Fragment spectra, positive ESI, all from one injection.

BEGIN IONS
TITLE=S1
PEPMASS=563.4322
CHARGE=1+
67.055 58 C5H7+
69.070 43 C5H9+
81.070 100 C6H9+
93.070 52 C7H9+
95.086 96 C7H11+
107.086 43 C8H11+
109.101 59 C8H13+
119.086 38 C9H11+
121.101 47
135.117 34
END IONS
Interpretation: The ion is C34H59O6+. Estimated probability 0.92. Retention 5.5 min.

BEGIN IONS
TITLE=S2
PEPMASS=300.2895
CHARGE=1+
57.070 10 C4H9+
62.060 100 C2H8NO+
71.086 9 C5H11+
81.070 5 C6H9+
83.086 5 C6H11+
95.086 6 C7H11+
282.279 5 C18H36NO+
282.315 5
283.263 11 C18H35O2+
300.290 13 precursor
END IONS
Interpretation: [M+H]+ of Palmitoylethanolamide (C18H37NO2); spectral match. CCCCCCCCCCCCCCCC(=O)NCCO Branching and double-bond position are not determined by this spectrum. Retention 5.5 min.

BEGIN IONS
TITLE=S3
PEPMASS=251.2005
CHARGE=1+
67.055 80 C5H7+
81.070 100 C6H9+
93.070 30 C7H9+
95.086 67 C7H11+
107.086 25 C8H11+
109.101 33 C8H13+
121.101 38
123.117 25 C9H15+
135.117 36
251.201 40 precursor
END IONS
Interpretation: The ion is C16H27O2+. Estimated probability 1.00. Retention 5.6 min.

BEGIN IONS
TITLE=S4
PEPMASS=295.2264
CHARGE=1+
67.055 58 C5H7+
69.070 46 C5H9+
81.070 86 C6H9+
93.070 66 C7H9+
95.086 82 C7H11+
107.086 58 C8H11+
109.101 54 C8H13+
121.101 54
135.117 48
277.216 100 C18H29O2+
END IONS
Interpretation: The ion is C18H31O3+. Estimated probability 1.00. Retention 5.6 min.

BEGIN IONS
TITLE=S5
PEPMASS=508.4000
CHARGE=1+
67.055 64 C5H7+
69.070 57 C5H9+
81.070 100 C6H9+
93.070 57 C7H9+
95.086 90 C7H11+
107.086 45 C8H11+
109.101 54 C8H13+
121.101 53
135.117 47
473.362 51 C30H49O4+
END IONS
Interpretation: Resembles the [M+NH4]+ spectrum of alisol A 24-acetate (CC(=O)OC(C(O)CC(C)C1=C2CC(O)C3C4(C)CCC(=O)C(C)(C)C4CCC3(C)C2(C)CC1)C(C)(C)O, m/z 550.4102); the precursor differs by -C2H2O. 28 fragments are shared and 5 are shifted. Formula C30H50O5, [M+NH4]+. Treat the relationship as a lead only. Retention 5.6 min.

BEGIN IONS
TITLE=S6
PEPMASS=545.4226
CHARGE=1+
67.055 54 C5H7+
69.070 56 C5H9+
81.070 100 C6H9+
93.070 58 C7H9+
95.086 90 C7H11+
107.086 53 C8H11+
109.101 57 C8H13+
119.086 50 C9H11+
121.101 56
133.101 42
END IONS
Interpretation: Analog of DG 36:6; mass difference -68.0626, -C5H8. (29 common, 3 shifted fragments) That gives C34H56O5 ([M+H]+). The link is tentative. Retention 5.6 min.

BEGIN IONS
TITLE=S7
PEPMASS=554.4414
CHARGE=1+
67.055 57 C5H7+
69.070 49 C5H9+
73.029 54 C3H5O2+
81.070 98 C6H9+
89.060 46
93.070 51 C7H9+
95.086 100 C7H11+
109.101 53 C8H13+
121.101 57
251.201 46 C16H27O2+
END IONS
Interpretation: Likely formula C32H56O6 ([M+NH4]+, ion C32H60NO6+). Estimated probability 0.90. Retention 5.6 min.

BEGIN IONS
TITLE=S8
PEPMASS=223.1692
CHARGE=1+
67.055 38 C5H7+
81.070 45 C6H9+
93.070 100 C7H9+
95.086 53 C7H11+
107.086 70 C8H11+
121.101 57
135.080 40 C9H11O+
149.096 41 C10H13O+
163.148 91 C12H19+
205.159 48 C14H21O+
END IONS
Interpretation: The ion is C14H23O2+. Estimated probability 1.00. Retention 5.7 min.

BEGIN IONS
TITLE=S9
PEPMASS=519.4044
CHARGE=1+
67.055 61 C5H7+
69.070 77 C5H9+
81.070 100 C6H9+
93.070 62 C7H9+
95.086 88 C7H11+
107.086 39 C8H11+
109.101 47 C8H13+
121.101 44
135.117 55
139.112 50 C9H15O+
END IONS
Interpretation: Tentative composition C32H55O5+. Estimated probability 0.74. Retention 5.7 min.

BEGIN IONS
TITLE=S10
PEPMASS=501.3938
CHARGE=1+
67.055 30 C5H7+
69.070 31 C5H9+
81.070 56 C6H9+
93.070 29 C7H9+
95.086 60 C7H11+
107.086 28 C8H11+
109.101 35 C8H13+
121.101 31
447.325 33
501.396 100 precursor
END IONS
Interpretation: The ion is C32H53O4+. Estimated probability 1.00. Retention 5.7 min.

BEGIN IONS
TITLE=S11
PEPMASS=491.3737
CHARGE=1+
67.055 56 C5H7+
69.070 72 C5H9+
81.070 100 C6H9+
93.070 49 C7H9+
95.086 88 C7H11+
101.060 49 C5H9O2+
107.086 43 C8H11+
109.101 53 C8H13+
121.101 51
143.070 63
END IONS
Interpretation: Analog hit: Panaxatriol | CC1(C)CCCC(C)(C2CCC3(C)C2C(O)CC2C4(C)CCC(O)C(C)(C)C4C(O)CC23C)O1 | [M+H-H2O]+ | delta +31.9898 | +O2. (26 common, 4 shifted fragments) Ion formula C30H51O5+. Treat the relationship as a lead only. Retention 5.7 min.

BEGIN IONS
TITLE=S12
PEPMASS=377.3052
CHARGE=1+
69.070 5 C5H9+
81.070 8 C6H9+
95.086 7 C7H11+
107.086 4 C8H11+
109.065 5 C7H9O+
123.080 22 C8H11O+
179.143 56 C12H19O+
321.242 7 C20H33O3+
331.263 10 C22H35O2+
377.305 100 precursor
END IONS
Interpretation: Likely formula C24H40O3 ([M+H]+, ion C24H41O3+). Estimated probability 0.86. Retention 5.7 min.
Ranked candidates for C24H40O3 [M+H]+: 16% CCCCCc1oc(C=CCCCCCCCCC(=O)OCC)c(C)c1C (in silico); 84% other

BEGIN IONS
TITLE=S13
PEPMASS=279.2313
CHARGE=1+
67.055 72 C5H7+
81.070 100 C6H9+
93.070 16 C7H9+
95.086 94 C7H11+
107.086 16 C8H11+
109.101 35 C8H13+
121.101 15
123.117 22 C9H15+
135.117 16
279.231 28 precursor
END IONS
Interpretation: The ion is C18H31O2+. Estimated probability 1.00. Retention 5.8 min.

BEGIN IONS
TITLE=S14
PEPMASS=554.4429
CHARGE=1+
67.055 53 C5H7+
69.070 52 C5H9+
81.070 96 C6H9+
83.086 48 C6H11+
93.070 51 C7H9+
95.086 100 C7H11+
109.101 62 C8H13+
121.101 51
133.101 50
327.289 46 C20H39O3+
END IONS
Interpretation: The ion is C32H60NO6+. Estimated probability 0.92. Retention 5.8 min.

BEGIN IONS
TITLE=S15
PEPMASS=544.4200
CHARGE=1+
81.070 77 C6H9+
83.086 49 C6H11+
95.086 85 C7H11+
97.101 64 C7H13+
109.101 50 C8H13+
125.096 71 C8H13O+
189.112 54 C9H17O4+
227.128 100 C12H19O4+
339.290 52 C21H39O3+
509.383 59 C30H53O6+
END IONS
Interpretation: Likely formula C30H54O7 ([M+NH4]+, ion C30H58NO7+). Estimated probability 0.97. Retention 5.8 min.

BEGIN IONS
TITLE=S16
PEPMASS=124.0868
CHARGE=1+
54.034 3 C3H4N+
56.050 4 C3H6N+
81.045 18 C4H5N2+
81.070 3
82.053 27
83.061 22 C4H7N2+
84.045 3
96.068 4
107.060 2 C6H7N2+
124.087 100 precursor
END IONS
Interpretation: The ion is C6H10N3+. Estimated probability 1.00. Retention 5.9 min.

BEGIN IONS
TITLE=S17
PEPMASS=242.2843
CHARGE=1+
57.070 39 C4H9+
69.070 4 C5H9+
71.086 31 C5H11+
81.070 7
85.101 22 C6H13+
95.086 7
107.086 4
121.101 3
123.117 4
242.284 100 precursor
END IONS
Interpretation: The ion is C16H36N+. Estimated probability 1.00. Retention 5.9 min.

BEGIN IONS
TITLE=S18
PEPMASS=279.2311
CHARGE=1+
67.055 76 C5H7+
81.070 100 C6H9+
93.070 14 C7H9+
95.086 98 C7H11+
107.086 13 C8H11+
109.101 37 C8H13+
121.101 14
123.117 24 C9H15+
137.133 17 C10H17+
279.232 33 precursor
END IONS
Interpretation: The ion is C18H31O2+. Estimated probability 1.00. Retention 6.0 min.

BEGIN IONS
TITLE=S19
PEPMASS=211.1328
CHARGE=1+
55.055 27 C4H7+
85.065 100 C5H9O+
99.044 95 C5H7O2+
101.060 44 C5H9O2+
105.070 24 C8H9+
113.060 59 C6H9O2+
133.101 67
147.117 22 C11H15+
175.112 39 C12H15O+
193.122 24 C12H17O2+
END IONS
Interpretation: The ion is C12H19O3+. Estimated probability 1.00. Retention 6.0 min.

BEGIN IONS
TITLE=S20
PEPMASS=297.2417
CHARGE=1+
67.055 64 C5H7+
69.070 34 C5H9+
71.086 64 C5H11+
81.070 96 C6H9+
95.086 100 C7H11+
99.080 57 C6H11O+
107.085 35 C8H11+
109.101 54 C8H13+
121.101 34
279.232 89 C18H31O2+
END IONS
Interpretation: The ion is C18H33O3+. Estimated probability 1.00. Retention 6.0 min.

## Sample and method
Species: Homo sapiens
Instrument: Q Exactive
Study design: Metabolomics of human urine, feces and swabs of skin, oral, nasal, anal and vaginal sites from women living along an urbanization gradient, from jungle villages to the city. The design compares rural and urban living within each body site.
Method: C18 positive ESI, Q Exactive
Material: feces
Clinical group: healthy
Extract: ethanol-water (9:1)
Dataset: Amerindians UrbanizationGradient
